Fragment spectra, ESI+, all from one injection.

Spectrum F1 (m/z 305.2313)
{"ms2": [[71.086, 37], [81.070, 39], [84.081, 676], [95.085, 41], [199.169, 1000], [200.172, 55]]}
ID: No confident match or formula. It comes off at 354 s.

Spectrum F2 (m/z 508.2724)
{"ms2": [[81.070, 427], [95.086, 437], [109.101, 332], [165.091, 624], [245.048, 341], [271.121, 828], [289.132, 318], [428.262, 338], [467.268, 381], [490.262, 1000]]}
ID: Formula only (level 4): ion C27H42NO6S+; adduct uncertain. It comes off at 327 s.
Assigned peaks: 81.070 C6H9+ | 95.086 C7H11+ | 109.101 C8H13+ | 165.091 C10H13O2+ | 245.048 C10H13O5S+ | 271.121 C10H23O6S+ | 289.132 C16H19NO4+• | 428.262 C26H38NO2S+ loss of CH4O4 | 467.268 C25H41NO5S+• | 490.262 C27H40NO5S+ loss of H2O

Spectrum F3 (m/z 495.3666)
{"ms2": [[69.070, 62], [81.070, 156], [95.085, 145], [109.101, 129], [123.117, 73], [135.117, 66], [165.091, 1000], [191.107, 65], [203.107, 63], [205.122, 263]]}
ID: Likely formula C29H50O6 ([M+H]+, ion C29H51O6+). Likely class: Prenol lipids. (p = 0.92). It comes off at 336 s.
Assigned peaks: 69.070 C5H9+ | 81.070 C6H9+ | 95.085 C7H11+ | 109.101 C8H13+ | 123.117 C9H15+ | 135.117 C10H15+ | 165.091 C10H13O2+ | 191.107 C12H15O2+ | 203.107 C13H15O2+ | 205.122 C13H17O2+

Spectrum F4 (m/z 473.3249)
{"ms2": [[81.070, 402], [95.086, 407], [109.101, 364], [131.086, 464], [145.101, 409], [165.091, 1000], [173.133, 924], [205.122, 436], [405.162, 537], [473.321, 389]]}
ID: Composition C29H45O5+; not identified further. Likely class: Prenol lipids. (p = 1.00). It comes off at 323 s.
Chance of each structure for C29H44O5 [M+H]+: COc1cc(C)c(OC)c(CC=C(C)CC(O)C=C(C)CCCC(C)C(=O)CC2OC2(C)C)c1, p=5% | COc1cc(C)c(OC)c(CC=C(C)CC(=O)C=C(C)CCCC(C)C(=O)CCC(C)(C)O)c1, p=4% | COc1cc(C)c(OC)c(CC=C(C)CC(O)C=C(C)CCC=C(C)C2CC(O)C(C)(C)O2)c1, p=4% | COc1cc(C)c(OC)c(CC=C(C)CC(=O)CC2(C)CCCC2(C)C(=O)CCC(C)(C)O)c1, p=3% | COc1cc(C)c(OC)c(CC=C(C)CC(=O)C=C(C)CCC=C(C)CCC(O)C(C)(C)O)c1, p=3% | something else, p=81%
Assigned peaks: 81.070 C6H9+ | 95.086 C7H11+ | 109.101 C8H13+ | 131.086 C10H11+ | 145.101 C11H13+ | 165.091 C10H13O2+ | 173.133 C13H17+ | 205.122 C13H17O2+ | 473.321 C29H45O5+ (precursor)

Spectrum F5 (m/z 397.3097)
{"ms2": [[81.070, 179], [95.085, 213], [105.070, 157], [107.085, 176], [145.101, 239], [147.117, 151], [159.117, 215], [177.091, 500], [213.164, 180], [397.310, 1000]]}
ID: Composition C27H41O2+; not identified further. Likely class: Steroids and steroid derivatives. (p = 1.00). It comes off at 347 s.
Assigned peaks: 81.070 C6H9+ | 95.085 C7H11+ | 105.070 C8H9+ | 107.085 C8H11+ | 145.101 C11H13+ | 147.117 C11H15+ | 159.117 C12H15+ | 177.091 C11H13O2+ | 213.164 C16H21+ | 397.310 C27H41O2+ (precursor)

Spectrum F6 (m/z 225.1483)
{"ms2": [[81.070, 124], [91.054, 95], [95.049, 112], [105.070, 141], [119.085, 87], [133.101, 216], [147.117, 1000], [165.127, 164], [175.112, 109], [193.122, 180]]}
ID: Likely formula C13H20O3 ([M+H]+, ion C13H21O3+). (p = 0.96). It comes off at 333 s.
Chance of each structure for C13H20O3 [M+H]+: Methyl jasmonate, CCC=CCC1C(=O)CCC1CC(=O)OC, p=21% | something else, p=79%
Assigned peaks: 81.070 C6H9+ | 91.054 C7H7+ | 95.049 C6H7O+ | 105.070 C8H9+ | 119.085 C9H11+ | 133.101 C10H13+ loss of C3H8O3 | 147.117 C11H15+ loss of C2H6O3 | 165.127 C11H17O+ loss of C2H4O2 | 175.112 C12H15O+ loss of CH6O2 | 193.122 C12H17O2+ loss of CH4O

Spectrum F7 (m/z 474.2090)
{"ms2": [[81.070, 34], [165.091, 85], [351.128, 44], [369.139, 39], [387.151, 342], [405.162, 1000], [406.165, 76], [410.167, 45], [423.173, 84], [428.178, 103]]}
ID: Not annotated. It comes off at 332 s.

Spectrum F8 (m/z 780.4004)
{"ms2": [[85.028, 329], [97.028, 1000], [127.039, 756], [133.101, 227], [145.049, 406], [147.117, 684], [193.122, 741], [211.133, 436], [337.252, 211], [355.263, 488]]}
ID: Likely formula C36H58O17 ([M+NH4]+, ion C36H62NO17+). (p = 0.96). It comes off at 345 s.
Assigned peaks: 85.028 C4H5O2+ | 97.028 C5H5O2+ | 127.039 C6H7O3+ | 133.101 C10H13+ | 145.049 C6H9O4+ | 147.117 C11H15+ | 193.122 C12H17O2+ | 211.133 C12H19O3+ | 337.252 C24H33O+ | 355.263 C24H35O2+

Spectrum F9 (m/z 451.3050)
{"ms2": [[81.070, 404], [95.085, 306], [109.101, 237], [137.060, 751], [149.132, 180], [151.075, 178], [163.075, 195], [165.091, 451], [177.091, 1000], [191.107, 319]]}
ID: Best ion formula, uncertain: C26H43O6+. (p = 0.74). It comes off at 343 s.
Assigned peaks: 81.070 C6H9+ | 95.085 C7H11+ | 109.101 C8H13+ | 137.060 C8H9O2+ | 149.132 C11H17+ | 151.075 C9H11O2+ | 163.075 C10H11O2+ | 165.091 C10H13O2+ | 177.091 C11H13O2+ | 191.107 C12H15O2+

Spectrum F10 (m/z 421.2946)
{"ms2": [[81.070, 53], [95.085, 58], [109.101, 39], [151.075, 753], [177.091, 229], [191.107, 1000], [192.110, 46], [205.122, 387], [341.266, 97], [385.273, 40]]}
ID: Composition C25H41O5+; not identified further. (p = 0.92). It comes off at 348 s.
Assigned peaks: 81.070 C6H9+ | 95.085 C7H11+ | 151.075 C9H11O2+ | 177.091 C11H13O2+ | 191.107 C12H15O2+ | 205.122 C13H17O2+ | 385.273 C25H37O3+ loss of 2 H2O

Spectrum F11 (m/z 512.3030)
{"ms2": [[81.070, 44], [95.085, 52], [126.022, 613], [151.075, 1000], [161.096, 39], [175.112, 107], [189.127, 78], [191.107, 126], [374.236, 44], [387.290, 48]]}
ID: Likely formula C27H45NO6S ([M+H]+, ion C27H46NO6S+). (p = 0.83). It comes off at 328 s.
Chance of each structure for C27H45NO6S [M+H]+: Cc1c(O)cc2c(c1C)OC(C)(CCCC(C)CCCC(C)CCC(=O)NCCS(=O)(=O)O)CC2 (in silico), p=17% | something else, p=83%
Assigned peaks: 81.070 C6H9+ | 95.085 C7H11+ | 126.022 C2H8NO3S+ | 151.075 C9H11O2+ | 175.112 C12H15O+ | 189.127 C13H17O+ | 191.107 C12H15O2+ | 374.236 C19H36NO4S+ | 387.290 C25H39O3+

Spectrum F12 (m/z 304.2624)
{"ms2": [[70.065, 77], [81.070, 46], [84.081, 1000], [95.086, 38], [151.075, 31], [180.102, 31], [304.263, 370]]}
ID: Composition C20H34NO+; not identified further. (p = 0.93). It comes off at 345 s.
Assigned peaks: 70.065 C4H8N+ | 81.070 C6H9+ | 84.081 C5H10N+ | 304.263 C20H34NO+ (precursor)

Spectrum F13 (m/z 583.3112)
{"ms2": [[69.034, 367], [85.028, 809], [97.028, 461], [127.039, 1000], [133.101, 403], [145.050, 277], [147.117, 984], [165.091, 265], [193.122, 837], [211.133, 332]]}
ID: Composition C30H47O11+; not identified further. (p = 0.99). It comes off at 333 s.
Assigned peaks: 69.034 C4H5O+ | 85.028 C4H5O2+ | 97.028 C5H5O2+ | 127.039 C6H7O3+ | 133.101 C10H13+ | 145.050 C6H9O4+ | 147.117 C11H15+ | 165.091 C10H13O2+ | 193.122 C12H17O2+ | 211.133 C12H19O3+

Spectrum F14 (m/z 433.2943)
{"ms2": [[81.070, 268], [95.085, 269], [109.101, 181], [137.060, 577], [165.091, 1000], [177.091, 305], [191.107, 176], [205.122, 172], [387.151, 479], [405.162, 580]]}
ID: Composition C26H41O5+; not identified further. (p = 0.99). It comes off at 334 s.
Assigned peaks: 81.070 C6H9+ | 95.085 C7H11+ | 109.101 C8H13+ | 137.060 C8H9O2+ | 165.091 C10H13O2+ | 177.091 C11H13O2+ | 191.107 C12H15O2+ | 205.122 C13H17O2+

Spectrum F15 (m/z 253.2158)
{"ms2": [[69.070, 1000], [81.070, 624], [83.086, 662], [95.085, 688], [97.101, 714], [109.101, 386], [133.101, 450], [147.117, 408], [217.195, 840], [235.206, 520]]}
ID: Composition C16H29O2+; not identified further. Likely class: Fatty Acyls. (p = 1.00). It comes off at 351 s.
Assigned peaks: 69.070 C5H9+ | 81.070 C6H9+ | 83.086 C6H11+ | 95.085 C7H11+ | 97.101 C7H13+ | 109.101 C8H13+ | 133.101 C10H13+ | 217.195 C16H25+ loss of 2 H2O | 235.206 C16H27O+ loss of H2O

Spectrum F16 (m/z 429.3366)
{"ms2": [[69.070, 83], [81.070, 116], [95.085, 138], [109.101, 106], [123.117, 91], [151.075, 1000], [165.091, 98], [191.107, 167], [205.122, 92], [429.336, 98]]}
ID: Likely formula C28H44O3 ([M+H]+, ion C28H45O3+). Likely class: Prenol lipids. (p = 0.72). It comes off at 341 s.
Chance of each structure for C28H44O3 [M+H]+: CC(C)=CCCC(C)=CCCC(C)=CCCC(C)(O)CCc1cc(O)c(C)c(C)c1O, p=6% | CC(C)=CCCC(C)=CCCC(C)=CCCC(C)(O)CCc1c(C)c(O)cc(C)c1O, p=4% | something else, p=90%
Assigned peaks: 69.070 C5H9+ | 81.070 C6H9+ | 95.085 C7H11+ | 109.101 C8H13+ | 123.117 C9H15+ | 151.075 C9H11O2+ | 165.091 C10H13O2+ | 191.107 C12H15O2+ | 205.122 C13H17O2+ | 429.336 C28H45O3+ (precursor)

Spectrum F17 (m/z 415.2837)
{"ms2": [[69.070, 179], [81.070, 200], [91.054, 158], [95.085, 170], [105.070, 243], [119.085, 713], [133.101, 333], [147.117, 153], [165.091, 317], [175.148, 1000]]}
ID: Likely formula C24H40O4 ([M+Na]+, ion C24H40NaO4+). (p = 0.96). It comes off at 343 s.
Assigned peaks: 69.070 C5H9+ | 81.070 C6H9+ | 91.054 C7H7+ | 95.085 C7H11+ | 105.070 C8H9+ | 119.085 C9H11+ | 133.101 C10H13+ | 147.117 C11H15+ | 165.091 C10H13O2+ | 175.148 C13H19+

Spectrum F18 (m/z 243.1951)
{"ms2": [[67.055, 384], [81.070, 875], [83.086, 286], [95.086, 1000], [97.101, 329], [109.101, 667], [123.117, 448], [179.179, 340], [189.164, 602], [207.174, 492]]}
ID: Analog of Nephrosteranic acid (CCCCCCCCCCCC1OC(=O)C(C)C1C(=O)O); mass difference -56.0262, -C3H4O. Ion C14H27O3+, neutral C14H26O3. The link is tentative. It comes off at 353 s.
Assigned peaks: 67.055 C5H7+ | 81.070 C6H9+ | 83.086 C6H11+ | 95.086 C7H11+ | 97.101 C7H13+ | 109.101 C8H13+ | 123.117 C9H15+ | 179.179 C13H23+ loss of CH2O2 + H2O | 189.164 C14H21+ loss of 3 H2O | 207.174 C14H23O+ loss of 2 H2O

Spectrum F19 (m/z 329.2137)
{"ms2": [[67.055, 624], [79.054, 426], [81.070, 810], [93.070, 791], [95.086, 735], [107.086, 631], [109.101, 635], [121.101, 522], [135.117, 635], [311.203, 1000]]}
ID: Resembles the [M+H-H2O]+ spectrum of FA 18:2;O3 (m/z 311.2217); the precursor differs by +F -H. That gives C18H30FO4+. The scaffold is a hypothesis. It comes off at 322 s.
Assigned peaks: 67.055 C5H7+ | 81.070 C6H9+ | 93.070 C7H9+ | 95.086 C7H11+ | 107.086 C8H11+ | 109.101 C8H13+ | 135.117 C10H15+ | 311.203 C18H28FO3+ loss of H2O

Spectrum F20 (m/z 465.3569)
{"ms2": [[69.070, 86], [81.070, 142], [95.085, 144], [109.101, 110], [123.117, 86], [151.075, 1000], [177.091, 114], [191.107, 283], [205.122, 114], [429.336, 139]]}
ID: Likely formula C28H48O5 ([M+H]+, ion C28H49O5+). Likely class: Prenol lipids. (p = 0.91). It comes off at 344 s.
Chance of each structure for C28H48O5 [M+H]+: Cc1c(O)cc2c(c1C)OC(C)(CCCC(C)CCCC(C)(O)CCC(O)C(C)(C)O)CC2 (in silico), p=13% | something else, p=87%
Assigned peaks: 69.070 C5H9+ | 81.070 C6H9+ | 95.085 C7H11+ | 109.101 C8H13+ | 123.117 C9H15+ | 151.075 C9H11O2+ | 177.091 C11H13O2+ | 191.107 C12H15O2+ | 205.122 C13H17O2+ | 429.336 C28H45O3+ loss of 2 H2O

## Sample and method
Species: Homo sapiens
MS platform: Q Exactive
Study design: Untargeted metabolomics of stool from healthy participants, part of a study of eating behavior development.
Clinical group: healthy
Extract: ethanol-water (9:1)
Material: stool
Method: C18 RP-UHPLC, Q Exactive, positive mode
Project: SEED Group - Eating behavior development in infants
Keywords: Metabolomics
